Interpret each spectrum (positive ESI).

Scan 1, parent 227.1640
67.0546:61 <C5H7+>
69.0702:77 <C5H9+>
71.0495:125 <C4H7O+>
81.0701:115 <C6H9+>
83.0493:393 <C5H7O+>
93.0700:156 <C7H9+>
95.0492:208 <C6H7O+>
95.0856:120 <C7H11+>
97.0649:63 <C6H9O+>
99.0441:231 <C5H7O2+>
99.0805:145
107.0856:123 <C8H11+>
109.0649:87 <C7H9O+>
109.1012:238 <C8H13+>
111.0805:77 <C7H11O+>
119.0857:70 <C9H11+>
121.1012:114 <C9H13+>
123.0804:216 <C8H11O+>
125.0962:93
127.0754:999 <C7H11O2+>
127.1116:86 <C8H15O+>
128.0787:84
131.0855:60 <C10H11+ (C3H12O3 lost)>
133.1012:185 <C10H13+ (C3H10O3 lost)>
135.0803:65
149.0598:150
149.1328:65 <C11H17+ (C2H6O3 lost)>
151.1118:174 <C10H15O+ (C3H8O2 lost)>
153.0910:149 <C9H13O2+ (C4H10O lost)>
155.1067:116
167.1065:67
173.1324:108 <C13H17+ (3 H2O lost)>
180.1381:84
191.1429:115 <C13H19O+ (2 H2O lost)>
209.1175:158
209.1535:203 <C13H21O2+ (H2O lost)>
Interpretation: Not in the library, but it fragments like 7-methylidene-10-oxo-4-propan-2-ylundec-5-enoic acid (C=C(C=CC(CCC(=O)O)C(C)C)CCC(C)=O) offset by -26.0157 = -C2H2. Likely C13H22O3, observed as [M+H]+. The scaffold is a hypothesis. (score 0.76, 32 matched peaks). tR 2.6 min.

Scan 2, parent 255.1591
59.0496:156 <C3H7O+>
69.0338:58 <C4H5O+>
71.0495:62 <C4H7O+>
81.0701:75 <C6H9+>
84.0445:72
86.0601:148
87.0441:64 <C4H7O2+>
89.0597:49
93.0698:56 <C7H9+>
95.0856:91 <C7H11+>
99.0441:94 <C5H7O2+>
105.0336:139 <C7H5O+>
107.0855:147 <C8H11+>
109.0649:67 <C7H9O+>
109.1012:47 <C8H13+>
111.0804:47 <C7H11O+>
121.0284:158 <C7H5O2+>
123.0805:148 <C8H11O+>
127.1119:46 <C8H15O+>
130.0499:319
135.0804:75 <C9H11O+>
141.0910:270 <C8H13O2+>
149.0598:859
150.0631:96
151.0756:119 <C9H11O2+>
151.1119:53 <C10H15O+>
169.0860:999 <C9H13O3+ (C5H10O lost)>
170.0895:98
179.0703:161
192.1380:152
209.1536:162 <C13H21O2+ (CH2O2 lost)>
219.1384:45 <C14H19O2+ (2 H2O lost)>
220.1333:298
237.1487:65 <C14H21O3+ (H2O lost)>
238.1437:63
255.1584:117 <C14H23O4+ precursor>
Interpretation: C14H23O4+; most likely C14H22O4 as [M+H]+. No structure assigned. (p = 0.96). tR 2.6 min.

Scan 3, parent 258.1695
55.0547:49 <C4H7+>
67.0546:62 <C5H7+>
69.0338:44 <C4H5O+>
71.0495:59 <C4H7O+>
81.0699:61 <C6H9+>
85.0285:67 <C4H5O2+>
86.0602:546 <C4H8NO+>
87.0441:108 <C4H7O2+>
93.0699:101 <C7H9+>
95.0490:39
95.0856:397 <C7H11+>
99.0441:76 <C5H7O2+>
101.0598:48 <C5H9O2+>
104.0706:367 <C4H10NO2+>
105.0336:44 <C7H5O+>
107.0853:38
109.0650:40
109.1012:203 <C8H13+>
111.0806:40
113.0596:46 <C6H9O2+>
119.0856:188 <C9H11+>
125.0961:44 <C8H13O+>
137.0963:260 <C9H13O+>
137.1072:44
149.0598:100
150.0632:62
151.0649:60
154.1227:76 <C9H16NO+>
155.1067:999 <C9H15O2+>
156.1103:103
221.1543:40
222.1490:175 <C13H20NO2+ (2 H2O lost)>
223.1329:44 <C13H19O3+ (H2O + NH3 lost)>
240.1595:288 <C13H22NO3+ (H2O lost)>
241.1640:41
258.1698:152 <C13H24NO4+ precursor>
Interpretation: C13H24NO4+; most likely C13H23NO4 as [M+H]+. No structure assigned. (p = 0.88). tR 2.5 min.

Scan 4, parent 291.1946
71.0495:104 <C4H7O+>
81.0700:76 <C6H9+>
93.0699:97 <C7H9+>
95.0855:82 <C7H11+>
99.0441:651 <C5H7O2+>
99.0804:74 <C6H11O+>
105.0699:140 <C8H9+>
107.0855:128 <C8H11+>
109.0648:136 <C7H9O+>
109.1012:195 <C8H13+>
111.0806:74 <C7H11O+>
119.0856:217 <C9H11+>
121.1011:112 <C9H13+>
123.0805:105 <C8H11O+>
125.0597:73 <C7H9O2+>
133.1012:313 <C10H13+>
135.0804:453 <C9H11O+>
137.0961:447 <C9H13O+>
138.1045:108
141.0910:86 <C8H13O2+>
145.1012:288 <C11H13+>
147.1168:999 <C11H15+>
148.1203:131
149.0962:77 <C10H13O+>
153.0912:109 <C9H13O2+>
157.1012:93 <C12H13+>
163.1117:127 <C11H15O+>
173.1324:208 <C13H17+>
197.1325:155 <C15H17+ (C3H10O3 lost)>
213.1636:97 <C16H21+ (C2H6O3 lost)>
215.1434:377 <C15H19O+ (C3H8O2 lost)>
231.1744:72 <C16H23O+ (C2H4O2 lost)>
255.1753:148 <C18H23O+ (2 H2O lost)>
273.1847:364 <C18H25O2+ (H2O lost)>
274.1883:92
291.1955:142 <C18H27O3+ precursor>
Interpretation: Composition C18H27O3+; not identified further. (p = 1.00). tR 2.6 min.

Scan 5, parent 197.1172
79.0544:51 <C6H7+>
95.0855:193 <C7H11+>
99.0441:40
105.0699:239 <C8H9+ (C3H8O3 lost)>
123.0804:999 <C8H11O+ (C3H6O2 lost)>
124.0837:97
133.0648:53 <C9H9O+ (C2H8O2 lost)>
151.0754:647 <C9H11O2+ (C2H6O lost)>
152.0788:65
Interpretation: Composition C11H17O3+; not identified further. (p = 1.00). tR 2.6 min.

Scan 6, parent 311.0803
92.0495:188 <C6H6N+>
108.0444:316 <C6H6NO+>
154.0612:26 <C6H8N3O2+>
155.0690:51
156.0114:650 <C6H6NO2S+>
156.0769:712 <C6H10N3O2+>
157.0150:44
157.0808:47
173.0584:30
218.0232:112 <C6H8N3O4S+ (C6H7N lost)>
230.0795:25
245.1033:168 <C12H13N4O2+ (H2O2S lost)>
246.1069:28
311.0803:999 <C12H15N4O4S+ precursor>
Interpretation: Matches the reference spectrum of Sulfadimethoxine. Formula C12H14N4O4S, ion [M+H]+, structure COc1cc(NS(=O)(=O)c2ccc(N)cc2)nc(OC)n1. Alternative with the same formula: Sulfadoxine (COc1ncnc(NS(=O)(=O)c2ccc(N)cc2)c1OC). Compound class: Benzenoids / Benzene and substituted derivatives. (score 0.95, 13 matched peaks). tR 2.6 min.

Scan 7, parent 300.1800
55.0547:52 <C4H7+>
71.0495:60 <C4H7O+>
83.0493:59 <C5H7O+>
93.0699:89 <C7H9+>
95.0856:98 <C7H11+>
97.0648:58 <C6H9O+>
99.0441:486 <C5H7O2+>
101.0598:234 <C5H9O2+>
107.0856:65 <C8H11+>
109.0648:72 <C7H9O+>
111.0805:50 <C7H11O+>
123.0805:49 <C8H11O+>
129.0546:76 <C6H9O3+>
135.1168:96 <C10H15+>
137.0961:182 <C9H13O+>
145.1012:75 <C11H13+>
147.0803:49 <C10H11O+>
149.0960:48 <C10H13O+>
163.1118:209 <C11H15O+>
165.0910:79 <C10H13O2+>
167.1067:79 <C10H15O2+>
181.1224:49 <C11H17O2+>
183.1017:62 <C10H15O3+>
187.1118:73 <C13H15O+>
205.1224:338 <C13H17O2+ (C2H9NO3 lost)>
206.1257:49
223.1331:766 <C13H19O3+ (C2H7NO2 lost)>
224.1364:108
227.1279:203 <C12H19O4+ (C3H7NO lost)>
229.1227:65 <C15H17O2+ (H9NO3 lost)>
247.1328:437 <C15H19O3+ (2 H2O + NH3 lost)>
248.1362:81
265.1432:999 <C15H21O4+ (H2O + NH3 lost)>
266.1466:185
283.1533:558 <C15H23O5+ (NH3 lost)>
284.1568:97
Interpretation: C15H26NO5+; most likely C15H22O5 as [M+NH4]+. No structure assigned. (p = 0.96). tR 2.5 min.

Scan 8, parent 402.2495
71.0495:223 <C4H7O+>
81.0701:119 <C6H9+>
83.0493:132 <C5H7O+>
85.0649:159 <C5H9O+>
93.0700:263 <C7H9+>
95.0492:222 <C6H7O+>
95.0855:214 <C7H11+>
97.0648:155 <C6H9O+>
99.0441:999 <C5H7O2+>
99.0805:143 <C6H11O+>
101.0597:161 <C5H9O2+>
107.0855:195 <C8H11+>
109.0649:424 <C7H9O+>
109.1013:109 <C8H13+>
111.0805:147 <C7H11O+>
119.0854:127 <C9H11+>
121.1013:147 <C9H13+>
123.0804:326 <C8H11O+>
125.0598:214 <C7H9O2+>
125.0961:206 <C8H13O+>
127.0754:241 <C7H11O2+>
135.0804:145 <C9H11O+>
137.0961:243 <C9H13O+>
141.0910:151 <C8H13O2+>
147.0806:112 <C10H11O+>
149.0961:159 <C10H13O+>
153.0910:150 <C9H13O2+>
155.1067:149 <C9H15O2+>
165.0911:551 <C10H13O2+>
167.1069:136 <C10H15O2+>
183.1017:519 <C10H15O3+>
207.0660:111 <C11H11O4+>
331.1901:150 <C20H27O4+ (H9NO3 lost)>
349.2013:589 <C20H29O5+ (2 H2O + NH3 lost)>
350.2049:125
367.2116:329 <C20H31O6+ (H2O + NH3 lost)>
Interpretation: C20H36NO7+; most likely C20H32O7 as [M+NH4]+. No structure assigned. (p = 0.98). tR 2.7 min.

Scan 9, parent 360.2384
59.0496:999 <C3H7O+>
71.0494:444 <C4H7O+>
81.0701:258 <C6H9+>
83.0493:349 <C5H7O+>
85.0649:286 <C5H9O+>
93.0700:336 <C7H9+>
95.0492:252 <C6H7O+>
95.0856:383 <C7H11+>
97.0648:293 <C6H9O+>
99.0441:791 <C5H7O2+>
101.0597:269 <C5H9O2+>
105.0335:225 <C7H5O+>
107.0855:599 <C8H11+>
109.0649:488 <C7H9O+>
109.1012:219 <C8H13+>
111.0804:298 <C7H11O+>
119.0855:277 <C9H11+>
121.1011:215 <C9H13+>
123.0805:417 <C8H11O+>
125.0961:668 <C8H13O+>
127.0754:410 <C7H11O2+>
133.1013:208 <C10H13+>
135.0804:269 <C9H11O+>
137.0961:263 <C9H13O+>
141.0910:245 <C8H13O2+>
143.1068:413 <C8H15O2+>
149.0961:235 <C10H13O+>
153.0909:352 <C9H13O2+>
163.0754:737 <C10H11O2+>
165.0911:271 <C10H13O2+>
183.1019:284 <C10H15O3+>
243.1572:211
289.1795:291 <C18H25O3+ (H9NO3 lost)>
307.1899:379 <C18H27O4+ (2 H2O + NH3 lost)>
325.1642:457
325.2012:306 <C18H29O5+ (H2O + NH3 lost)>
Interpretation: C18H34NO6+; most likely C18H30O6 as [M+NH4]+. No structure assigned. (p = 0.96). tR 2.6 min.

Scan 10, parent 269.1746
69.0338:96 <C4H5O+>
71.0495:144 <C4H7O+>
81.0701:136 <C6H9+>
85.0650:99 <C5H9O+>
93.0700:130 <C7H9+>
95.0856:133 <C7H11+>
99.0441:175 <C5H7O2+>
107.0856:131 <C8H11+>
109.0649:172 <C7H9O+>
109.1012:100 <C8H13+>
111.0806:78 <C7H11O+>
119.0856:176 <C9H11+>
121.1012:122 <C9H13+>
123.0805:424 <C8H11O+>
125.0599:87 <C7H9O2+>
125.0962:117 <C8H13O+>
127.0754:105 <C7H11O2+>
127.1117:232 <C8H15O+>
133.1013:77 <C10H13+>
137.0961:208 <C9H13O+>
143.1068:79 <C8H15O2+>
145.1012:128 <C11H13+>
147.0802:87 <C10H11O+>
149.0598:152
153.0547:112 <C8H9O3+>
153.0911:89 <C9H13O2+>
155.1067:126 <C9H15O2+>
163.1121:91 <C11H15O+>
165.0911:192 <C10H13O2+>
169.0496:291 <C8H9O4+>
170.0575:451 <C8H10O4+•>
183.1017:999 <C10H15O3+ (C5H10O lost)>
184.1051:111
233.1536:429 <C15H21O2+ (2 H2O lost)>
251.1638:168 <C15H23O3+ (H2O lost)>
269.1744:194 <C15H25O4+ precursor>
Interpretation: Composition C15H25O4+; not identified further. (p = 1.00). tR 2.6 min.

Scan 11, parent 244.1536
55.0548:76 <C4H7+>
59.0496:104 <C3H7O+>
67.0546:105 <C5H7+>
69.0703:101 <C5H9+>
71.0495:82 <C4H7O+>
81.0701:92 <C6H9+>
85.0286:68 <C4H5O2+>
90.0550:124 <C3H8NO2+>
93.0699:96 <C7H9+>
95.0492:56 <C6H7O+>
95.0856:400 <C7H11+>
97.0649:51 <C6H9O+>
97.1012:85 <C7H13+>
99.0441:109 <C5H7O2+>
99.0805:58 <C6H11O+>
101.0599:50 <C5H9O2+>
107.0856:77 <C8H11+>
109.0648:70 <C7H9O+>
109.1012:244 <C8H13+>
111.0805:52 <C7H11O+>
119.0856:191 <C9H11+>
121.1013:78 <C9H13+>
123.0805:66 <C8H11O+>
123.1166:74 <C9H15+>
125.0962:100 <C8H13O+>
137.0961:220 <C9H13O+>
154.1227:60 <C9H16NO+ (C3H6O3 lost)>
155.1068:999 <C9H15O2+ (C3H7NO2 lost)>
156.1101:107
163.1118:48 <C11H15O+ (CH7NO3 lost)>
165.1276:115 <C11H17O+ (CH5NO3 lost)>
198.1488:140 <C11H20NO2+ (CH2O2 lost)>
200.1645:63 <C11H22NO2+ (CO2 lost)>
207.1382:56
220.0928:230
227.1271:70 <C12H19O4+ (NH3 lost)>
Interpretation: Composition C12H22NO4+; not identified further. (p = 1.00). tR 2.6 min.

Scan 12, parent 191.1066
81.0700:52 <C6H9+>
83.0494:96 <C5H7O+>
91.0543:44 <C7H7+>
93.0699:65 <C7H9+ (C5H6O2 lost)>
95.0492:52 <C6H7O+ (C6H8O lost)>
105.0699:276 <C8H9+ (C4H6O2 lost)>
107.0857:55 <C8H11+ (C4H4O2 lost)>
109.0649:999 <C7H9O+ (C5H6O lost)>
110.0681:88
117.0697:44 <C9H9+ (C3H6O2 lost)>
119.0856:149 <C9H11+ (C3H4O2 lost)>
121.0648:37
121.1012:60 <C9H13+ (C3H2O2 lost)>
128.0195:42
131.0491:32
131.0856:128 <C10H11+ (C2H4O2 lost)>
133.0649:55 <C9H9O+ (C3H6O lost)>
133.1012:254 <C10H13+ (C2H2O2 lost)>
134.1050:38
135.0800:36
139.9821:36
145.1012:840 <C11H13+ (CH2O2 lost)>
146.1045:104
147.1169:173 <C11H15+ (CO2 lost)>
149.0600:32
149.0965:69 <C10H13O+ (C2H2O lost)>
149.1331:39
163.0752:32
163.1116:101 <C11H15O+ (CO lost)>
167.9770:59
173.0963:111 <C12H13O+ (H2O lost)>
173.1324:111
191.1066:873 <C12H15O2+ precursor>
Interpretation: Composition C12H15O2+; not identified further. (p = 1.00). tR 2.5 min.

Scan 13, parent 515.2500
69.0339:34
83.0493:40
85.0286:115 <C4H5O2+>
89.0598:58
95.0855:39 <C7H11+>
99.0441:33
103.0390:124
107.0492:35 <C7H7O+>
107.0855:195 <C8H11+>
109.0649:44 <C7H9O+>
109.1011:41 <C8H13+>
121.1011:63 <C9H13+>
125.0960:32 <C8H13O+>
127.0390:190
133.1012:693 <C10H13+>
134.1045:71
135.0804:63 <C9H11O+>
137.0961:359 <C9H13O+>
138.0992:33
145.0496:120 <C6H9O4+>
147.1167:34 <C11H15+>
149.1328:85 <C11H17+>
151.1118:86 <C10H15O+>
163.0604:72
163.1486:40 <C12H19+>
173.1326:72 <C13H17+>
191.1431:999 <C13H19O+>
192.1465:125
209.1538:168 <C13H21O2+>
233.0785:58
305.1353:49
447.3475:32
Interpretation: Level 3: related to the [M+H]+ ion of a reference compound, CC1=C(C=CC(C)OC2OC(CO)C(O)C(O)C2OC2OCC(O)(CO)C2O)C(C)(C)CC(=O)C1, with +C (+12.0000 Da). Likely C25H38O11, observed as [M+H]+. The formula is firmer than the structure. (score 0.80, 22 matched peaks). tR 2.5 min.

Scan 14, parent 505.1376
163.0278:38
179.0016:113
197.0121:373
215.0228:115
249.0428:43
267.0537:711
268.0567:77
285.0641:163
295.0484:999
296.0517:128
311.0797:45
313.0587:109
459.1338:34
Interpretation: No confident match or formula. tR 2.5 min.

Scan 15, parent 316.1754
71.0495:308 <C4H7O+>
81.0701:32
95.0856:32
99.0441:999 <C5H7O2+>
100.0474:51
101.0598:49 <C5H9O2+>
105.0335:110 <C7H5O+>
111.0805:39
123.0804:34
125.0960:38
137.0962:49 <C9H13O+>
149.0598:802 <C9H9O2+>
150.0632:105
183.1017:31
263.1639:35
281.1743:39
299.1482:30
Interpretation: C15H26NO6+; most likely C15H22O6 as [M+NH4]+. No structure assigned. (p = 0.98). tR 2.6 min.
Structure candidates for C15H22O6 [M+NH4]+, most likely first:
2-[2-[2-(2-hydroxyethoxy)ethoxy]ethoxy]ethyl benzoate, O=C(OCCOCCOCCOCCO)c1ccccc1 0.35
none of these 0.65

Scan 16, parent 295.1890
71.0495:606 <C4H7O+>
81.0700:409 <C6H9+>
85.0650:287 <C5H9O+>
87.0443:275 <C4H7O2+>
93.0700:697 <C7H9+>
95.0492:324 <C6H7O+>
95.0856:999 <C7H11+>
99.0441:722 <C5H7O2+>
107.0856:877 <C8H11+>
109.0648:454 <C7H9O+>
109.1013:537 <C8H13+>
111.0806:362 <C7H11O+>
119.0854:321 <C9H11+>
121.1013:630 <C9H13+>
123.0805:406 <C8H11O+>
125.0598:629 <C7H9O2+>
125.0961:532 <C8H13O+>
127.0755:323 <C7H11O2+>
127.1116:450 <C8H15O+>
133.1011:299 <C10H13+>
135.0805:357 <C9H11O+>
137.0963:280 <C9H13O+>
145.1011:315 <C11H13+>
147.1172:284 <C11H15+>
149.0959:423 <C10H13O+>
149.1326:871 <C11H17+>
151.1116:319 <C10H15O+>
153.0910:456 <C9H13O2+>
167.1067:457 <C10H15O2+>
167.1431:964 <C11H19O+>
191.1070:346 <C12H15O2+>
209.1173:659 <C12H17O3+ (C5H10O lost)>
259.1689:309 <C17H23O2+ (2 H2O lost)>
276.1973:282
277.1800:479 <C17H25O3+ (H2O lost)>
295.1886:424 <C17H27O4+ precursor>
Interpretation: C17H27O4+; most likely C17H26O4 as [M+H]+. No structure assigned. (p = 0.73). tR 2.5 min.

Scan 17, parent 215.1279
79.0544:43 <C6H7+>
81.0700:53 <C6H9+>
95.0855:151 <C7H11+>
105.0699:190 <C8H9+>
123.0804:877 <C8H11O+ (C3H8O3 lost)>
124.0837:81
133.0648:70 <C9H9O+ (C2H10O3 lost)>
151.0754:999 <C9H11O2+ (C2H8O2 lost)>
152.0788:107
169.0859:44 <C9H13O3+ (C2H6O lost)>
197.1171:70 <C11H17O3+ (H2O lost)>
Interpretation: C11H19O4+; most likely C11H18O4 as [M+H]+. No structure assigned. Class: Fatty Acyls. (p = 0.93). tR 2.6 min.
Structure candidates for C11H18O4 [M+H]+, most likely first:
COC(=O)CCC=CCCCC(=O)OC (in silico) 0.11
dimethyl 2-(4-methylpent-4-enyl)propanedioate, C=C(C)CCCC(C(=O)OC)C(=O)OC 0.09
dimethyl (Z)-3-methyloct-2-enedioate, COC(=O)C=C(C)CCCCC(=O)OC 0.04
none of these 0.76

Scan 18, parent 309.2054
59.0496:263 <C3H7O+>
71.0495:333 <C4H7O+>
81.0701:380 <C6H9+>
83.0493:203 <C5H7O+>
85.0285:311 <C4H5O2+>
85.0650:373 <C5H9O+>
93.0700:402 <C7H9+>
95.0492:225 <C6H7O+>
95.0856:313 <C7H11+>
99.0441:999 <C5H7O2+>
99.0806:269 <C6H11O+>
107.0856:413 <C8H11+>
109.0649:461 <C7H9O+>
109.1013:284 <C8H13+>
111.0804:242 <C7H11O+>
119.0856:248 <C9H11+>
121.1012:417 <C9H13+>
123.0804:504 <C8H11O+>
125.0961:310 <C8H13O+>
127.0754:451 <C7H11O2+>
127.1118:227 <C8H15O+>
133.1013:241 <C10H13+>
135.0804:421 <C9H11O+>
145.1013:269 <C11H13+>
149.0962:287 <C10H13O+>
151.1118:205 <C10H15O+>
159.0655:549 <C7H11O4+>
163.1116:294 <C11H15O+>
205.1227:229 <C13H17O2+>
209.1532:211 <C13H21O2+>
240.1596:469
250.1777:676
273.1845:264 <C18H25O2+ (2 H2O lost)>
291.1585:222
291.1953:374 <C18H27O3+ (H2O lost)>
309.2049:505 <C18H29O4+ precursor>
Interpretation: Composition C18H29O4+; not identified further. (p = 0.93). tR 2.5 min.

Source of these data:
Source: Homo sapiens
Mass spectrometer: Q Exactive
Method: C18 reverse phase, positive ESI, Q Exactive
Extract: ethanol-water (9:1)
Material: oral cavity swab
Time: day 1
Tags: SEED, untargeted metabolomics, fecal
Accession: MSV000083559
